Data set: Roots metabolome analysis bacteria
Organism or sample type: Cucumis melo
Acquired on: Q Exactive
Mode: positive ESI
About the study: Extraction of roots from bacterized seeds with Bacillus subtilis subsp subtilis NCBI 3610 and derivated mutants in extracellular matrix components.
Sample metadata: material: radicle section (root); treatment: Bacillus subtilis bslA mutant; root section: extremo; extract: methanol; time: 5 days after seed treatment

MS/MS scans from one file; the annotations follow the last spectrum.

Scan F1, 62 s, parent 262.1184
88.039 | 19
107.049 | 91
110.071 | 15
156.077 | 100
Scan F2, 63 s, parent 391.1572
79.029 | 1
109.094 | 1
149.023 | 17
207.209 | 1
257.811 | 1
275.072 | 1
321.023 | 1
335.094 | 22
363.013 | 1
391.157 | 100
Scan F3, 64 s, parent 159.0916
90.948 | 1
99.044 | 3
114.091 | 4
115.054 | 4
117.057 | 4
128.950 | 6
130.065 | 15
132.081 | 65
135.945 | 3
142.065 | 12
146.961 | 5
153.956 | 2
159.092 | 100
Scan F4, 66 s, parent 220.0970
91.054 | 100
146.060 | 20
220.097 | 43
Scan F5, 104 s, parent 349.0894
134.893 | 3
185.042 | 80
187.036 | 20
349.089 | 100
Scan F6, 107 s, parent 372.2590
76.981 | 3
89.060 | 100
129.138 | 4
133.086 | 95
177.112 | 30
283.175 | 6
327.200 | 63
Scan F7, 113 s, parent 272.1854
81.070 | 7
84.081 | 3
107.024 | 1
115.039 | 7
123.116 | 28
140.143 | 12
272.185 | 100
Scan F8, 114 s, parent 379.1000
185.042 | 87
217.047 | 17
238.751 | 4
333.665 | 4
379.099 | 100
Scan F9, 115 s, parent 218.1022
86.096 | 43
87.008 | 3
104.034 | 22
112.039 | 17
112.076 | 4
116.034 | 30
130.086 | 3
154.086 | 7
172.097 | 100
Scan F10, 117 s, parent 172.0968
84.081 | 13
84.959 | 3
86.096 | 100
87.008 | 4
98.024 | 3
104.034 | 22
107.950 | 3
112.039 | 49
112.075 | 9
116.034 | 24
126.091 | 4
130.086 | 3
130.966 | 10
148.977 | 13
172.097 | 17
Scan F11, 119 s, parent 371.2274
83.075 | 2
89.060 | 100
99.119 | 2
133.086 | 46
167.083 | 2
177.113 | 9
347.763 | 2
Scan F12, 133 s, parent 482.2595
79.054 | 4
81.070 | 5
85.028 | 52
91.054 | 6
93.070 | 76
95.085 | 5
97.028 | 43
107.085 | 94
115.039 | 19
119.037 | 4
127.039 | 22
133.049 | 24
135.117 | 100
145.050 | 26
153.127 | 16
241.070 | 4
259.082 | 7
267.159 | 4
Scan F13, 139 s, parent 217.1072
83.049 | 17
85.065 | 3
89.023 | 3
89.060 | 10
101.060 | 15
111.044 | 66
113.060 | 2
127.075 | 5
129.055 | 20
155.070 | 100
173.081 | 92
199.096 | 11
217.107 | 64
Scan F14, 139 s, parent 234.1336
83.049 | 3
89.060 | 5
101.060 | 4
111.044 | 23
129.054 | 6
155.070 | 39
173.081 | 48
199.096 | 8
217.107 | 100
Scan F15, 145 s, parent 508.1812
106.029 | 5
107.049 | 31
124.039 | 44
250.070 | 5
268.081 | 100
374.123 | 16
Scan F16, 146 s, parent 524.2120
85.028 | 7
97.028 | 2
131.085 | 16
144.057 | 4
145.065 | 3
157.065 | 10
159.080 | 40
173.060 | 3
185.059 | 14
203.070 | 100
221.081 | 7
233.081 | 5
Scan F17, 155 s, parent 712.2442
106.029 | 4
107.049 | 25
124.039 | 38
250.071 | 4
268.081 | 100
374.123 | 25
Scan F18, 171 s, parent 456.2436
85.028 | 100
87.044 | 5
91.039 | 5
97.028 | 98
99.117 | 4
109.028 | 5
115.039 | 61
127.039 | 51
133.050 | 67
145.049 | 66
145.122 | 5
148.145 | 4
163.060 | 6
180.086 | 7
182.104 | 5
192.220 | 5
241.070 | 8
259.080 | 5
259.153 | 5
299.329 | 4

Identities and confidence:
F1 (262.1184): Ion C13H16N3O3+, likely [M+H]+ of C13H15N3O3; structure open. Likely class: Carboxylic acids and derivatives.
Peak assignments: 88.039 C3H6NO2+ (loss of C10H10N2O); 107.049 C7H7O+ (loss of C6H9N3O2); 110.071 C5H8N3+ (loss of C8H8O3); 156.077 C6H10N3O2+ (loss of C7H6O)
F2 (391.1572): Ion C15H28NaO10+, likely [M+Na]+ of C15H28O10; structure open. Another ion of the same compound would help confirm this.
Peak assignments: 149.023 C8H5O3+; 275.072 C9H16NaO8+ (loss of C6H12O2); 335.094 C11H20NaO10+ (loss of C4H8); 391.157 precursor
F3 (159.0916): Composition C10H11N2+; not identified further.
Peak assignments: 115.054 C9H7+ (loss of CH4N2); 130.065 C9H8N+ (loss of CH3N); 132.081 C9H10N+ (loss of HCN); 142.065 C10H8N+ (loss of NH3); 159.092 precursor
F4 (220.0970): Composition C12H14NO3+; not identified further. Another ion of the same compound would help confirm this.
Peak assignments: 91.054 C7H7+ (loss of C5H7NO3); 146.060 C9H8NO+ (loss of C3H6O2); 220.097 precursor
F5 (349.0894): Composition C15H18NaO8+; not identified further.
Peak assignments: 185.042 C6H10NaO5+ (loss of C9H8O3); 187.036 C9H8NaO3+ (loss of C6H10O5); 349.089 precursor
Possible structures for C15H18O8 [M+Na]+ (probability): O=C(O)C=Cc1ccc(OC2OC(CO)C(O)C(O)C2O)cc1: 14%; O=C(O)C=Cc1ccccc1OC1OC(CO)C(O)C(O)C1O: 5%; O=C(C=C(O)c1ccccc1)OC1OC(CO)C(O)C(O)C1O: 4%; other: 77%
F6 (372.2590): Ion C16H38NO8+, likely [M+NH4]+ of C16H34O8; structure open. Likely class: Organooxygen compounds.
Peak assignments: 89.060 C4H9O2+; 133.086 C6H13O3+; 177.112 C8H17O4+ (loss of C8H21NO4); 283.175 C12H27O7+ (loss of C4H11NO); 327.200 C14H31O8+ (loss of C2H7N)
Possible structures for C16H34O8 [M+NH4]+ (probability): CCOCCOCCOCCOCCOCCOCCOCCO: 20%; other: 80%
F7 (272.1854): Composition C14H26NO4+; not identified further.
Peak assignments: 81.070 C6H9+ (loss of C8H17NO4); 84.081 C5H10N+ (loss of C9H16O4); 115.039 C5H7O3+ (loss of C9H19NO); 123.116 C9H15+ (loss of C5H11NO4); 140.143 C9H18N+ (loss of C5H8O4); 272.185 precursor
F8 (379.1000): Ion C16H20NaO9+, likely [M+Na]+ of C16H20O9; structure open.
Peak assignments: 185.042 C6H10NaO5+ (loss of C10H10O4); 217.047 C10H10NaO4+ (loss of C6H10O5); 379.099 precursor
Possible structures for C16H20O9 [M+Na]+ (probability): Feruloyl Hexoside, COc1cc(C=CC(=O)OC2OC(CO)C(O)C(O)C2O)ccc1O: 12%; COc1cc(C=CC(=O)O)ccc1OC1OC(CO)C(O)C(O)C1O: 11%; COc1ccc(C=CC(=O)O)cc1OC1OC(CO)C(O)C(O)C1O: 3%; other: 74%
F9 (218.1022): Ion C9H16NO5+, likely [M+H]+ of C9H15NO5; structure open. Likely class: Carboxylic acids and derivatives.
Peak assignments: 86.096 C5H12N+ (loss of C4H4O5); 104.034 C3H6NO3+ (loss of C6H10O2); 112.039 C5H6NO2+ (loss of C4H10O3); 116.034 C4H6NO3+ (loss of C5H10O2); 154.086 C8H12NO2+ (loss of CH2O2 + H2O); 172.097 C8H14NO3+ (loss of CH2O2)
Possible structures for C9H15NO5 [M+H]+ (probability): 2-[(2-carboxyacetyl)amino]-4-methylpentanoic acid, CC(C)CC(NC(=O)CC(=O)O)C(=O)O (in silico): 20%; other: 80%
F10 (172.0968): Composition C8H14NO3+; not identified further. May be an in-source fragment.
Peak assignments: 84.081 C5H10N+ (loss of C3H4O3); 86.096 C5H12N+ (loss of C3H2O3); 87.008 C3H3O3+ (loss of C5H11N); 104.034 C3H6NO3+ (loss of C5H8); 112.039 C5H6NO2+ (loss of C3H8O); 112.075 C6H10NO+ (loss of C2H4O2); 116.034 C4H6NO3+ (loss of C4H8); 126.091 C7H12NO+ (loss of CH2O2); 172.097 precursor
F11 (371.2274): Octaethylene glycol, OCCOCCOCCOCCOCCOCCOCCOCCO; C16H34O9, [M+H]+. No standard was run. Likely class: Organooxygen compounds.
Peak assignments: 89.060 C4H9O2+ (piece *CCOCCO); 133.086 C6H13O3+ (piece *CCOCCOCCO); 177.113 C8H17O4+ (piece *CCOCCOCCOCCO)
Possible structures for C16H34O9 [M+H]+ (probability): Octaethylene glycol, OCCOCCOCCOCCOCCOCCOCCOCCO: 91%; other: 9%
F12 (482.2595): Ion C21H40NO11+, likely [M+NH4]+ of C21H36O11; structure open. Likely class: Prenol lipids.
Peak assignments: 81.070 C6H9+; 85.028 C4H5O2+; 91.054 C7H7+; 93.070 C7H9+; 95.085 C7H11+; 97.028 C5H5O2+; 107.085 C8H11+; 115.039 C5H7O3+; 127.039 C6H7O3+; 133.049 C5H9O4+; 135.117 C10H15+; 145.050 C6H9O4+; 153.127 C10H17O+; 241.070 C11H13O6+; 259.082 C11H15O7+
F13 (217.1072): Composition C10H17O5+; not identified further.
Peak assignments: 83.049 C5H7O+ (loss of C5H10O4); 89.060 C4H9O2+ (loss of C6H8O3); 101.060 C5H9O2+ (loss of C5H8O3); 111.044 C6H7O2+ (loss of C4H10O3); 127.075 C7H11O2+ (loss of C3H6O3); 129.055 C6H9O3+ (loss of C4H8O2); 155.070 C8H11O3+ (loss of C2H6O2); 173.081 C8H13O4+ (loss of C2H4O); 199.096 C10H15O4+ (loss of H2O); 217.107 precursor
F14 (234.1336): Composition C10H20NO5+; not identified further.
Peak assignments: 89.060 C4H9O2+ (loss of C6H11NO3); 111.044 C6H7O2+ (loss of C4H13NO3); 129.054 C6H9O3+ (loss of C4H11NO2); 155.070 C8H11O3+ (loss of C2H9NO2); 173.081 C8H13O4+ (loss of C2H7NO); 199.096 C10H15O4+ (loss of H2O + NH3); 217.107 C10H17O5+ (loss of NH3)
F15 (508.1812): Best ion formula, uncertain: C24H30NO11+. Likely class: Organooxygen compounds.
Peak assignments: 106.029 C6H4NO+; 107.049 C7H7O+; 124.039 C6H6NO2+; 250.070 C12H12NO5+; 268.081 C12H14NO6+; 374.123 C19H20NO7+ (loss of C5H10O4)
F16 (524.2120): Ion C25H34NO11+, likely [M+NH4]+ of C25H30O11; structure open.
Peak assignments: 85.028 C4H5O2+; 131.085 C10H11+; 157.065 C11H9O+; 159.080 C11H11O+; 185.059 C12H9O2+; 203.070 C12H11O3+; 221.081 C12H13O4+; 233.081 C13H13O4+
F17 (712.2442): Precursor ion composition C32H42NO17+; no structure assigned.
Peak assignments: 107.049 C7H7O+; 250.071 C12H12NO5+; 268.081 C12H14NO6+; 374.123 C19H20NO7+
F18 (456.2436): Ion C19H38NO11+, likely [M+NH4]+ of C19H34O11; structure open.
Peak assignments: 85.028 C4H5O2+; 87.044 C4H7O2+; 91.039 C3H7O3+; 97.028 C5H5O2+; 109.028 C6H5O2+; 115.039 C5H7O3+; 127.039 C6H7O3+; 133.050 C5H9O4+; 145.049 C6H9O4+; 145.122 C8H17O2+; 163.060 C6H11O5+; 180.086 C6H14NO5+; 241.070 C11H13O6+; 259.153 C13H23O5+ (loss of C6H15NO6)
